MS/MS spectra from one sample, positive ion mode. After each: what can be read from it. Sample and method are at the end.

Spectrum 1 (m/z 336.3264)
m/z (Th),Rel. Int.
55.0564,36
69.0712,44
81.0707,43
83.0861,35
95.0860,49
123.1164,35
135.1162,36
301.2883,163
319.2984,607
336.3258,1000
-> Composition C22H42NO+; not identified further. Confidence 0.99. tR 3.9 min.
Peak formulas, by exact mass: m/z 69.0712 C5H9+ | m/z 81.0707 C6H9+ | m/z 83.0861 C6H11+ | m/z 95.0860 C7H11+ | m/z 123.1164 C9H15+ | m/z 135.1162 C10H15+ | m/z 301.2883 C22H37+ loss of H2O + NH3 | m/z 319.2984 C22H39O+ loss of NH3 | m/z 336.3258 C22H42NO+ precursor

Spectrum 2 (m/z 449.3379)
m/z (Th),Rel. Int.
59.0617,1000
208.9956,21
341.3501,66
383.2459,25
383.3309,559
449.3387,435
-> No annotation. tR 4.0 min.

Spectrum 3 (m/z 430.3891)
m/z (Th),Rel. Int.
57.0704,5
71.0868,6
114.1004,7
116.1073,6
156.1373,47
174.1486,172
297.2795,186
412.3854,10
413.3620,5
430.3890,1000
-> Composition C25H52NO4+; not identified further. Class: Fatty Acyls. Confidence 1.00. tR 4.3 min.
Peak formulas, by exact mass: m/z 156.1373 C9H18NO+ | m/z 174.1486 C9H20NO2+ | m/z 297.2795 C19H37O2+ | m/z 430.3890 C25H52NO4+ precursor

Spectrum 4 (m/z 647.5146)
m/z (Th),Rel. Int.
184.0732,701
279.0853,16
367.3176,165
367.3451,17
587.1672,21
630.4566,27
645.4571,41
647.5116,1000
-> Fragments are those of a sphingomyelin. Mass fits SM 30:1;O2, C35H71N2O6P, as [M+H]+. tR 4.4 min.
Peak formulas, by exact mass: m/z 184.0732 C5H15NO4P+ | m/z 367.3176 C23H43O3+ | m/z 647.5116 C35H72N2O6P+ precursor

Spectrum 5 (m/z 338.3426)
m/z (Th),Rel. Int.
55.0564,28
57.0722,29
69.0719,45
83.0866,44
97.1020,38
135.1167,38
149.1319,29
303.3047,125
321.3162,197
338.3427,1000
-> Composition C22H44NO+; not identified further. Class: Fatty Acyls. Confidence 0.99. tR 4.5 min.
Peak formulas, by exact mass: m/z 83.0866 C6H11+ | m/z 97.1020 C7H13+ | m/z 135.1167 C10H15+ | m/z 149.1319 C11H17+ | m/z 303.3047 C22H39+ loss of H2O + NH3 | m/z 321.3162 C22H41O+ loss of NH3 | m/z 338.3427 C22H44NO+ precursor

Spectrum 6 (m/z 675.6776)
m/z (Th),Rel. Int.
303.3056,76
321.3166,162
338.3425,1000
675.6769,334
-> Composition C44H87N2O2+; not identified further. Class: Fatty Acyls. Confidence 0.98. tR 4.5 min.
Peak formulas, by exact mass: m/z 303.3056 C22H39+ | m/z 321.3166 C22H41O+ | m/z 338.3425 C22H44NO+ | m/z 675.6769 C44H87N2O2+ precursor

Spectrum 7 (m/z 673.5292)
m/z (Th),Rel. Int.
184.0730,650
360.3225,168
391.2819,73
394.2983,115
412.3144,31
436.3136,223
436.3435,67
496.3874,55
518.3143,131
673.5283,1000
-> Lipid: SM 32:2;O2 (C37H73N2O6P, [M+H]+). Only the total of carbons and double bonds is known. tR 4.6 min.
Peak formulas, by exact mass: m/z 184.0730 C5H15NO4P+ | m/z 673.5283 C37H74N2O6P+ precursor

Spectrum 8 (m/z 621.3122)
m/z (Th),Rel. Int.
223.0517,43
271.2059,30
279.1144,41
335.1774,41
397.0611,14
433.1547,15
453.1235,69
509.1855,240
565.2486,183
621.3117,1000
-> Likely formula C33H50O7P2 ([M+H]+, ion C33H51O7P2+). Class: Benzene and substituted derivatives. Confidence 0.93. tR 4.9 min.
Structure candidates for C33H50O7P2 [M+H]+, most likely first: CC(C)(C)c1ccc(OP2OCC3(CO2)COP(=O)(Oc2ccc(C(C)(C)C)cc2C(C)(C)C)OC3)c(C(C)(C)C)c1, p=30% | CC(C)(C)c1ccc(OP2(=O)OCC3(CO2)COP(=O)(c2ccc(C(C)(C)C)cc2C(C)(C)C)OC3)c(C(C)(C)C)c1 (in silico), p=4% | something else, p=66%
Peak formulas, by exact mass: m/z 223.0517 C11H12O3P+ | m/z 271.2059 C19H27O+ | m/z 397.0611 C17H19O7P2+ | m/z 433.1547 C19H31O7P2+ | m/z 453.1235 C21H27O7P2+ | m/z 509.1855 C25H35O7P2+ | m/z 565.2486 C29H43O7P2+ loss of C4H8 | m/z 621.3117 C33H51O7P2+ precursor

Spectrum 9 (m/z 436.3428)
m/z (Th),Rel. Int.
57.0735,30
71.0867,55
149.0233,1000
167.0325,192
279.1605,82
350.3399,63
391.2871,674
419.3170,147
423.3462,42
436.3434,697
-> Likely formula C26H42O4 ([M+NH4]+, ion C26H46NO4+). Class: Benzene and substituted derivatives. Confidence 0.93. tR 5.0 min.
Peak formulas, by exact mass: m/z 71.0867 C5H11+ | m/z 149.0233 C8H5O3+ | m/z 167.0325 C8H7O4+ | m/z 279.1605 C16H23O4+ | m/z 350.3399 C23H44NO+ loss of C3H2O3 | m/z 391.2871 C24H39O4+ loss of C2H7N | m/z 419.3170 C26H43O4+ loss of NH3 | m/z 436.3434 C26H46NO4+ precursor

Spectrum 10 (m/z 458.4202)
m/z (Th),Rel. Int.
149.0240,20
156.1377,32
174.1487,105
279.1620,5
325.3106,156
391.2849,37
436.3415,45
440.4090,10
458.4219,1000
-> Best ion formula, uncertain: C27H56NO4+. Class: Fatty Acyls. Confidence 0.80. tR 5.0 min.
Peak formulas, by exact mass: m/z 156.1377 C9H18NO+ | m/z 174.1487 C9H20NO2+ | m/z 325.3106 C21H41O2+ | m/z 440.4090 C27H54NO3+ loss of H2O | m/z 458.4219 C27H56NO4+ precursor

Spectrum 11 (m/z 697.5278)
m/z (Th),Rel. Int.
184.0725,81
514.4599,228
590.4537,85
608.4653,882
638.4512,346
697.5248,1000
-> Likely formula C37H75N2O6P ([M+Na]+, ion C37H75N2NaO6P+). Class: Sphingolipids. Confidence 0.98. tR 5.2 min.
Peak formulas, by exact mass: m/z 638.4512 C34H66NNaO6P+ loss of C3H9N | m/z 697.5248 C37H75N2NaO6P+ precursor

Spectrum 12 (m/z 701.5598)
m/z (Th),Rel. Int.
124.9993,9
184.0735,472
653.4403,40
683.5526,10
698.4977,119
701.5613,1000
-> Level 3: SM 34:2;O2 | C39H77N2O6P | [M+H]+. tR 5.5 min.
Peak formulas, by exact mass: m/z 184.0735 C5H15NO4P+ | m/z 701.5613 C39H78N2O6P+ precursor

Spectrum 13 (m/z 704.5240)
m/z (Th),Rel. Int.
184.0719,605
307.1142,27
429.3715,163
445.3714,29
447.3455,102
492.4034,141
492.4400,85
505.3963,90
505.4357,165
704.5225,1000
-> Lipid: PC 30:1 (C38H74NO8P, [M+H]+). Only the total of carbons and double bonds is known. tR 5.6 min.
Peak formulas, by exact mass: m/z 184.0719 C5H15NO4P+ | m/z 492.4034 C30H54NO4+ | m/z 492.4400 C31H58NO3+ | m/z 505.4357 C29H62O4P+ | m/z 704.5225 C38H75NO8P+ precursor

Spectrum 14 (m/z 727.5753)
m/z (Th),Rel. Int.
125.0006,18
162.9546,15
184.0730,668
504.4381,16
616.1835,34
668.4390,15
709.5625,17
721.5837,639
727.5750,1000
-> Level 3: SM 36:3;O2 | C41H79N2O6P | [M+H]+. tR 5.6 min.
Peak formulas, by exact mass: m/z 184.0730 C5H15NO4P+ | m/z 727.5750 C41H80N2O6P+ precursor

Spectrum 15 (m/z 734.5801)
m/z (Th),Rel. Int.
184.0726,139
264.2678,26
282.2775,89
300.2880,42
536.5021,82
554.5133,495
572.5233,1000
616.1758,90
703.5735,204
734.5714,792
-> Likely formula C40H79NO10 ([M+H]+, ion C40H80NO10+). Class: Sphingolipids. Confidence 0.99. tR 5.7 min.
Peak formulas, by exact mass: m/z 282.2775 C18H36NO+ | m/z 300.2880 C18H38NO2+ | m/z 536.5021 C34H66NO3+ | m/z 554.5133 C34H68NO4+ | m/z 572.5233 C34H70NO5+ | m/z 734.5714 C40H80NO10+ precursor

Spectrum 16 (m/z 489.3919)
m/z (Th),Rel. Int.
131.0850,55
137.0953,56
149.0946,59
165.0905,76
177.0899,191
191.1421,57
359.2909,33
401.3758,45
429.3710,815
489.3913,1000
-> Composition C31H53O4+; not identified further. Confidence 0.98. tR 5.8 min.
Peak formulas, by exact mass: m/z 131.0850 C10H11+ | m/z 137.0953 C9H13O+ | m/z 165.0905 C10H13O2+ | m/z 177.0899 C11H13O2+ | m/z 191.1421 C13H19O+ | m/z 401.3758 C28H49O+ loss of C3H4O3 | m/z 429.3710 C29H49O2+ loss of C2H4O2 | m/z 489.3913 C31H53O4+ precursor

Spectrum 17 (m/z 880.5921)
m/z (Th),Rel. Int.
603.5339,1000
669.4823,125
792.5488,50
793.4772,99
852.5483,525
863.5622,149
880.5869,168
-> Lipid: PI 36:2 (C45H83O13P, [M+NH4]+). tR 5.9 min.
Peak formulas, by exact mass: m/z 603.5339 C39H71O4+ | m/z 863.5622 C45H84O13P+ loss of NH3 | m/z 880.5869 C45H87NO13P+ precursor

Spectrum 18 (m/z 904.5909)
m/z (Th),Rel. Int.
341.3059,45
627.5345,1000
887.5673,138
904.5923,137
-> Likely formula C47H83O13P ([M+NH4]+, ion C47H87NO13P+). Class: Glycerophospholipids. Confidence 0.99. tR 5.9 min.
Peak formulas, by exact mass: m/z 341.3059 C21H41O3+ | m/z 627.5345 C41H71O4+ | m/z 887.5673 C47H84O13P+ loss of NH3 | m/z 904.5923 C47H87NO13P+ precursor

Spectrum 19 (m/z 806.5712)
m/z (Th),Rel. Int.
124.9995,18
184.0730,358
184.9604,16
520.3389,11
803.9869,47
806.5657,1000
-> phosphatidylcholine; PC 38:6; C46H80NO8P; [M+H]+. tR 5.9 min.
Peak formulas, by exact mass: m/z 124.9995 C2H6O4P+ | m/z 184.0730 C5H15NO4P+ | m/z 806.5657 C46H81NO8P+ precursor

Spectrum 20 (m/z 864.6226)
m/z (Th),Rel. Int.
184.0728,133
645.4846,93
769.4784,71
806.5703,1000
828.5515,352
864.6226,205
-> Not annotated. tR 6.0 min.

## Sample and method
Preparation in this study: Plasma from 10-month-old offspring analysed by untargeted QTOF LC-MS; pooled plasma, experiment pool and lipid standard runs included.
Study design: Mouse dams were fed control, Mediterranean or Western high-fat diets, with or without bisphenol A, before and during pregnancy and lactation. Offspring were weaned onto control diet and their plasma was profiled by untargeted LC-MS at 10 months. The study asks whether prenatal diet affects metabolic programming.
Run type: pooled QC
Dataset: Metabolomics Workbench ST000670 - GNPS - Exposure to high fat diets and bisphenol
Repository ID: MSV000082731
